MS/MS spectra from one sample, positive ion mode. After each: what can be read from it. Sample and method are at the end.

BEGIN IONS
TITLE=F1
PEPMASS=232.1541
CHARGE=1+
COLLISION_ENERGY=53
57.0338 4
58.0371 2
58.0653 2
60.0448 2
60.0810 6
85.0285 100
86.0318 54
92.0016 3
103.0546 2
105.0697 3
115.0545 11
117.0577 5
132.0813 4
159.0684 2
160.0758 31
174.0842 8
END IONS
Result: The ion is C11H22NO4+. Class: Fatty Acyls. RT 429 s.
Peaks:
  60.0810 C3H10N+
  85.0285 C4H5O2+
  115.0545 C9H7+

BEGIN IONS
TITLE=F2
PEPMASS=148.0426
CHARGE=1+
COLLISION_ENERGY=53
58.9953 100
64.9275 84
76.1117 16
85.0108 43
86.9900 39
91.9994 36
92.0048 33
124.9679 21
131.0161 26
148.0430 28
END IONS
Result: The ion is C5H10NO2S+. Class: Carboxylic acids and derivatives. RT 426 s.
Peaks:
  58.9953 C2H3S+ (loss of C3H7NO2)
  85.0108 C4H5S+ (loss of CH5NO2)
  86.9900 C3H3OS+ (loss of C2H7NO)
  131.0161 C5H7O2S+ (loss of NH3)
  148.0430 precursor

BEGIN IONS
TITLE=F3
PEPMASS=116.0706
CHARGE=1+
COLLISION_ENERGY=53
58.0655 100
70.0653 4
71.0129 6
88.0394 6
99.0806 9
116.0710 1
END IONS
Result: The ion is C5H10NO2+. Possibly formed in the source. RT 435 s.
Peaks:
  58.0655 C3H8N+ (loss of C2H2O2)
  71.0129 C3H3O2+ (loss of C2H7N)
  88.0394 C3H6NO2+ (loss of C2H4)
  116.0710 precursor

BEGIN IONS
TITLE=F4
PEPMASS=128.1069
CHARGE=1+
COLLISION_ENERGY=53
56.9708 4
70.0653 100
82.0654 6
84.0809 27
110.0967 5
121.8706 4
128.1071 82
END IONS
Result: The ion is C7H14NO+. RT 432 s.
Peaks:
  70.0653 C4H8N+ (loss of C3H6O)
  82.0654 C5H8N+ (loss of C2H6O)
  84.0809 C5H10N+ (loss of C2H4O)
  110.0967 C7H12N+ (loss of H2O)
  128.1071 precursor

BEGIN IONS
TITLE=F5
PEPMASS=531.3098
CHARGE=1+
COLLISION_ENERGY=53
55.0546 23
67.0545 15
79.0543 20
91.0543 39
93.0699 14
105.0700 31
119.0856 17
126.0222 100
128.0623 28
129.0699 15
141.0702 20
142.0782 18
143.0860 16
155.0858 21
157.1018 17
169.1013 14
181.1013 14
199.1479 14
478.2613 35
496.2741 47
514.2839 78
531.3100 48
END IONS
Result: Level 4: C26H43NO7S | [M+NH4]+. RT 416 s.
Peaks:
  55.0546 C4H7+
  67.0545 C5H7+
  79.0543 C6H7+
  91.0543 C7H7+
  93.0699 C7H9+
  105.0700 C8H9+
  119.0856 C9H11+
  126.0222 C2H8NO3S+
  128.0623 C10H8+•
  129.0699 C10H9+
  141.0702 C11H9+
  142.0782 C11H10+•
  143.0860 C11H11+
  155.0858 C12H11+
  157.1018 C12H13+
  169.1013 C13H13+
  199.1479 C15H19+
  478.2613 C26H40NO5S+ (loss of 2 H2O + NH3)
  496.2741 C26H42NO6S+ (loss of H2O + NH3)
  514.2839 C26H44NO7S+ (loss of NH3)
  531.3100 precursor

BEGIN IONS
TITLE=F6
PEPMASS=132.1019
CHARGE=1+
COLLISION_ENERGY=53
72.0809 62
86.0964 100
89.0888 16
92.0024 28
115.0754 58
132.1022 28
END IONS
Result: Likely formula C6H13NO2 ([M+H]+, ion C6H14NO2+). RT 419 s.
Candidates, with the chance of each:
  [(1R)-1-(methylamino)propyl] acetate, CCC(NC)OC(C)=O as [M+H]+, p=0.12
  [(2R)-3-amino-2-methylpropyl] acetate, CC(=O)OCC(C)CN as [M+H]+, p=0.04
  2-ethyl-2-butenoic acid, CC=C(CC)C(=O)O as [M+NH4]+, p=0.03
  something else, p=0.81
Peaks:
  72.0809 C4H10N+ (loss of C2H4O2)
  86.0964 C5H12N+ (loss of CH2O2)
  115.0754 C6H11O2+ (loss of NH3)
  132.1022 precursor

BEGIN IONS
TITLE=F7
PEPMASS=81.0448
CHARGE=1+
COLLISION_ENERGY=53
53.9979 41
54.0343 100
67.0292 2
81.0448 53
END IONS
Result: Likely formula C4H4N2 ([M+H]+, ion C4H5N2+). RT 435 s.
Candidates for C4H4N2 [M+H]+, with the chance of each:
  Pyrimidine, c1cncnc1, p=0.30
  Pyrazine, c1cnccn1, p=0.17
  Succinonitrile, N#CCCC#N, p=0.09
  Pyridazine, c1ccnnc1, p=0.08
  cyclobut-3-ene-1,2-diimine, N=c1ccc1=N, p=0.06
  something else, p=0.30
Peaks:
  54.0343 C3H4N+ (loss of HCN)
  81.0448 precursor

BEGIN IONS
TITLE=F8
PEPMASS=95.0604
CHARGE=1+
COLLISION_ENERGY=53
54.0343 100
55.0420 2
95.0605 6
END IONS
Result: The ion is C5H7N2+. RT 435 s.
Peaks:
  54.0343 C3H4N+ (loss of C2H3N)
  95.0605 precursor

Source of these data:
Mass spectrometer: Thermo Q Exactive Orbitrap
Preparation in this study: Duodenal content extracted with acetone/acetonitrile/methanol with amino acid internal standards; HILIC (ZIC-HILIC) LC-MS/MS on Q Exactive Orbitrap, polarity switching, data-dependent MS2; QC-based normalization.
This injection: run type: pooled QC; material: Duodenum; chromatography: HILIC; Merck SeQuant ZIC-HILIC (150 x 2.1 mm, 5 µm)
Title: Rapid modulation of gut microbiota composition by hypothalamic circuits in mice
